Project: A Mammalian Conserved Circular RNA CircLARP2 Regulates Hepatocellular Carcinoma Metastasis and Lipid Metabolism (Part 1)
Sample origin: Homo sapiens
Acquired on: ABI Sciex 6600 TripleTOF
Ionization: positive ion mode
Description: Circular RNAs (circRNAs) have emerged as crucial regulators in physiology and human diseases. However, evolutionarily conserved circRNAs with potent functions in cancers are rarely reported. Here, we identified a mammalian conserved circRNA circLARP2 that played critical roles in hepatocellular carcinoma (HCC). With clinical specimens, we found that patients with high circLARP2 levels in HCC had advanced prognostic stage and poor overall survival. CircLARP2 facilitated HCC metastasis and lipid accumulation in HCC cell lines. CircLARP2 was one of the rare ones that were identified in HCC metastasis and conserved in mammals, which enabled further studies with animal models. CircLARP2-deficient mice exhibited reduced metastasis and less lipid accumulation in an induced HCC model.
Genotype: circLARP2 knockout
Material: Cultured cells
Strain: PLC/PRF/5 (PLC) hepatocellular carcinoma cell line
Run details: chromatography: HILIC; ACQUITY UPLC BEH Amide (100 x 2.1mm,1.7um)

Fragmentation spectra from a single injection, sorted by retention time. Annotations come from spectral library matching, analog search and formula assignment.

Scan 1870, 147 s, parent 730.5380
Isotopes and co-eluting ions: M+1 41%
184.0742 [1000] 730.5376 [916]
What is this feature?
Fragments are those of a phosphatidylcholine. Mass fits PC 32:2, C40H76NO8P, as [M+H]+.

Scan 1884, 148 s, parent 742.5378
601.5195 [1000](C39H69O4+) 184.0723 [406](C5H15NO4P+) 683.4542 [333] 683.4138 [257] 683.3807 [164] 683.4946 [99](C39H72O7P+ (loss of C2H5NO)) 162.9581 [74] 86.0947 [50] 559.4962 [50] 683.5167 [50] 725.4191 [50] 740.5225 [50]
Identity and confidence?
Composition C41H77NO8P+; not identified further. (p = 0.97)

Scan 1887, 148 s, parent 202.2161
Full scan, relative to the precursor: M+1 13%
57.0696 [1000](C4H9+) 43.0562 [840] 44.0485 [501](C2H6N+) 41.0389 [200](C3H5+) 58.0644 [200](C3H8N+) 62.0595 [200](C2H8NO+) 71.0916 [200] 184.2058 [200](C12H26N+ (loss of H2O)) 60.0415 [100] 85.1001 [100](C6H13+) 102.0910 [100](C5H12NO+) 184.2154 [100]
What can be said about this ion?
Likely formula C12H27NO ([M+H]+, ion C12H28NO+). Class: Organonitrogen compounds. (p = 0.97)

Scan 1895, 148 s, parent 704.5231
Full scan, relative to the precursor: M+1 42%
184.0724 [1000](C5H15NO4P+) 704.5248 [613](C38H75NO8P+ (precursor))
What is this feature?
Likely formula C38H74NO8P ([M+H]+, ion C38H75NO8P+). (p = 1.00)

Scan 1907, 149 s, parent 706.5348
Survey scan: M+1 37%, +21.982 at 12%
184.0724 [1000](C5H15NO4P+) 706.5441 [688](C38H77NO8P+ (precursor))
Best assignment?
Likely formula C38H76NO8P ([M+H]+, ion C38H77NO8P+). (p = 0.97)

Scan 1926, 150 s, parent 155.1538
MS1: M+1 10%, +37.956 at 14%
73.0757 [1000](C3H9N2+ (loss of C6H10)) 46.0650 [241](C2H8N+) 55.0548 [241](C4H7+) 83.0899 [241] 155.1504 [241] 65.0380 [121](C5H5+ (loss of C4H14N2)) 80.9684 [121]
Identity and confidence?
Likely formula C9H18N2 ([M+H]+, ion C9H19N2+). (p = 0.98).
Structure candidates for C9H18N2 [M+H]+, most likely first: N'-cyclohexyl-N,N-dimethylmethanimidamide, CN(C)C=NC1CCCCC1, p=0.46 | none of these, p=0.54

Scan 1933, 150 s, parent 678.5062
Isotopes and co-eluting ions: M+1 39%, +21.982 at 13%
184.0725 [1000](C5H15NO4P+) 678.5042 [320](C36H73NO8P+ (precursor))
What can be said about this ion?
Likely formula C36H72NO8P ([M+H]+, ion C36H73NO8P+). Class: Glycerophospholipids. (p = 1.00)

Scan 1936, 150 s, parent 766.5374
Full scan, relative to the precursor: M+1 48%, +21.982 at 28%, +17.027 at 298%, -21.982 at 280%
625.5214 [1000](C41H69O4+) 164.0003 [286] 184.0744 [190] 707.4599 [190](C40H68O8P+ (loss of C3H9N)) 707.5010 [190](C41H72O7P+ (loss of C2H5NO)) 723.4680 [190] 723.5059 [190] 723.5323 [190](C42H76O7P+ (loss of HNCO)) 184.0629 [95] 339.2910 [95] 441.2384 [95](C23H38O6P+) 467.3684 [95](C28H51O5+) 655.4709 [95](C37H68O7P+) 707.4375 [95] 707.5533 [95] 723.4340 [95]
Annotation?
Composition C43H77NO8P+; not identified further. (p = 1.00)

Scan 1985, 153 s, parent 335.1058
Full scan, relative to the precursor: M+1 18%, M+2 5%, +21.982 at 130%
160.0420 [1000](C6H10NO2S+) 176.0700 [812](C10H10NO2+) 114.0357 [505](C5H8NS+) 91.0536 [202](C7H7+ benzyl/tropylium) 98.0248 [138](C4H4NO2+) 189.0723 [94](C12H13S+)
Annotation?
Level 2: Penicillin G | C16H18N2O4S | [M+H]+ | CC1(C)SC2C(N=C(O)Cc3ccccc3)C(=O)N2C1C(=O)O

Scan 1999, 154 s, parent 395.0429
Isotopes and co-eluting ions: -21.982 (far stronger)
219.9703 [1000] 59.0612 [667](C2H7N2+) 42.0333 [333](C2H4N+) 114.0657 [333] 133.0891 [333] 198.0433 [333] 322.1019 [333]
Annotation?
Composition C16H17KN2NaO4S+; not identified further. This ion alone may not settle the call. (p = 0.97)

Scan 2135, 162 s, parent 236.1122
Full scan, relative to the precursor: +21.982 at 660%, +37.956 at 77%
138.0514 [1000] 96.0467 [372] 126.0486 [365] 144.0592 [331] 84.0443 [203](C4H6NO+) 98.0595 [203](C5H8NO+) 109.0273 [203](C6H5O2+) 69.0309 [162] 68.0490 [81](C4H6N+) 81.0315 [81] 97.0297 [81](C5H5O2+) 108.0421 [81] 127.0381 [81](C6H7O3+) 168.0687 [81] 43.0175 [41](C2H3O+) 56.0456 [41] 60.0426 [41] 61.0265 [41] 72.0378 [41] 74.0603 [41](C3H8NO+) 80.0454 [41] 82.0645 [41](C5H8N+)
What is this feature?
Likely formula C9H17NO6 ([M+H]+, ion C9H18NO6+). Class: Organooxygen compounds. (p = 0.93).
Structure candidates for C9H17NO6 [M+H]+, most likely first: Methyl 2-acetamido-2-deoxy-glucopyranoside, COC1OC(CO)C(O)C(O)C1NC(C)=O, p=0.15 | COC1C(O)C(CO)OC(O)C1NC(C)=O, p=0.08 | COC1C(CO)OC(O)C(NC(C)=O)C1O, p=0.03 | none of these, p=0.74

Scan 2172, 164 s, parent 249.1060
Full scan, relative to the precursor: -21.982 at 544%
136.0510 [1000](C6H6N3O+) 114.0642 [292] 86.0725 [60] 88.0234 [60]
Identity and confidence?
Composition C8H14N6NaO2+; not identified further. This ion alone may not settle the call. (p = 0.94)

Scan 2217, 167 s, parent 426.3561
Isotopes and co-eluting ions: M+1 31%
85.0288 [1000](C4H5O2+) 426.3561 [820](C25H48NO4+ (precursor)) 136.0641 [207] 60.0796 [106](C3H10N+) 367.2825 [77](C22H39O4+ (loss of C3H9N))
Annotation?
CAR 18:1, C25H47NO4, [M+H]+ (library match). The chain is known only by its carbons and double bonds.

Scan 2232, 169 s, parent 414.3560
85.0275 [1000](C4H5O2+) 414.3562 [533](C24H48NO4+ (precursor)) 60.0817 [123](C3H10N+) 355.2792 [97] 136.0640 [72]
Identity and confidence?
Composition C24H48NO4+; not identified further. (p = 1.00)

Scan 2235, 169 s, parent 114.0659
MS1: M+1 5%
44.0503 [1000](C2H6N+ (loss of C2H2N2O)) 43.0303 [130]
Best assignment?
Composition C4H8N3O+; not identified further. Possibly formed in the source. (p = 1.00)

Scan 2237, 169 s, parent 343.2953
240.2302 [1000](C15H30NO+) 183.1734 [73](C12H23O+) 85.1013 [55](C6H13+) 109.1035 [55]
Best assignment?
Composition C19H39N2O3+; not identified further. (p = 1.00)

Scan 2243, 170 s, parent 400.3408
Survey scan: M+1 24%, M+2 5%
85.0275 [1000](C4H5O2+) 400.3434 [319](C23H46NO4+ (precursor)) 60.0806 [82](C3H10N+) 341.2656 [58](C20H37O4+ (loss of C3H9N))
Best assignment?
Composition C23H46NO4+; not identified further. (p = 1.00)

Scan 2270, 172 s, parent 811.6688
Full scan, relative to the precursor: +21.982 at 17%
184.0722 [1000](C5H15NO4P+) 811.6733 [634](C47H92N2O6P+ (precursor))
What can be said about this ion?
sphingomyelin; SM 42:3;O2; C47H91N2O6P; [M+H]+.

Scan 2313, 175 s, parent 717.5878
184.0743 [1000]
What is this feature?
Level 3: SM 35:1;O2 | C40H81N2O6P | [M+H]+.

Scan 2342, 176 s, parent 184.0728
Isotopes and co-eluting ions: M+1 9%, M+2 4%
86.0960 [1000](C5H12N+ (loss of H3PO4)) 125.0000 [865](C2H6O4P+ (loss of C3H9N)) 98.9828 [640](H4O4P+ (loss of C5H11N)) 71.0762 [308] 45.0322 [145](C2H5O+) 60.0839 [139] 104.1071 [87](C5H14NO+ choline) 56.0487 [84](C3H6N+) 80.9759 [57] 166.0599 [46]
Which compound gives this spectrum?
C5H15NO4P, seen as [M]+. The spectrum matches Phosphocholine, C[N+](C)(C)CCOP(=O)(O)O (MSI level 2). May be an in-source fragment of 2313.

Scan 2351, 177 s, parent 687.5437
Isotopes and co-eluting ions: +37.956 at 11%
184.0723 [1000](C5H15NO4P+) 687.5489 [259](C38H76N2O6P+ (precursor)) 669.5217 [76] 685.5349 [76] 685.5569 [76] 685.6084 [76]
What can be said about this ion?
Fragments are those of a sphingomyelin. Mass fits SM 33:2;O2, C38H75N2O6P, as [M+H]+. Sum composition; the individual chains are not resolved.

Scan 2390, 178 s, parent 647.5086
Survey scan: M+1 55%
184.0723 [1000](C5H15NO4P+) 647.5043 [257](C35H72N2O6P+ (precursor)) 512.1376 [63]
What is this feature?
SM 30:1;O2, C35H71N2O6P, [M+H]+; sphingomyelin by its class-specific fragments.

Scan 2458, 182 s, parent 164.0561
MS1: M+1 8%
119.0352 [1000](C5H3N4+ (loss of CH3NO)) 92.0270 [519] 121.0552 [455] 147.0310 [217] 164.0595 [129] 96.0590 [124] 94.0451 [116] 68.0258 [83] 69.0449 [83](C3H5N2+ (loss of C3HN3O)) 65.0130 [62](C3HN2+ (loss of C3H5N3O)) 67.0304 [62](C3H3N2+ (loss of C3H3N3O)) 68.0212 [62]
What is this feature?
C6H5N5O, seen as [M+H]+; assigned to Pterin, Nc1nc(O)c2nccnc2n1. (p = 0.91).
Structure candidates for C6H5N5O [M+H]+, most likely first: Pterin, Nc1nc(O)c2nccnc2n1, p=0.91 | 2-imino-8-methylpurin-6-one, CC1=NC2=NC(N)=NC(=O)C2=N1, p=0.03 | none of these, p=0.06

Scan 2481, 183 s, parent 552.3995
552.4055 [1000](C28H59NO7P+ (precursor)) 184.0722 [811](C5H15NO4P+) 104.1056 [736](C5H14NO+) 534.3735 [269] 86.0959 [80](C5H12N+) 186.0833 [80] 446.0446 [80] 520.3621 [80] 60.0785 [40] 105.1016 [40] 124.9953 [40] 177.0334 [40] 177.0464 [40] 179.0396 [40] 185.0650 [40] 186.0699 [40] 258.0922 [40] 264.2646 [40] 336.0602 [40] 338.0260 [40] 338.0570 [40] 340.0338 [40]
Which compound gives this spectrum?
Level 3: LPC 20:0 | C28H58NO7P | [M+H]+.

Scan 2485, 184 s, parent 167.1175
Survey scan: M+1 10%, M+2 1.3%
109.0772 [1000](C6H9N2+ (loss of C3H6O)) 59.0515 [486] 122.0561 [156] 150.0470 [156] 167.1137 [156] 41.0398 [104](C3H5+) 80.0504 [104](C5H6N+ (loss of C4H9NO)) 124.0498 [104] 42.0324 [52](C2H4N+) 56.0361 [52] 67.0512 [52] 70.0422 [52] 77.0380 [52](C6H5+ (loss of C3H10N2O)) 82.0645 [52](C5H8N+ (loss of C4H7NO)) 125.0535 [52] 149.0743 [52]
Identity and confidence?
Composition C9H15N2O+; not identified further. (p = 0.96)
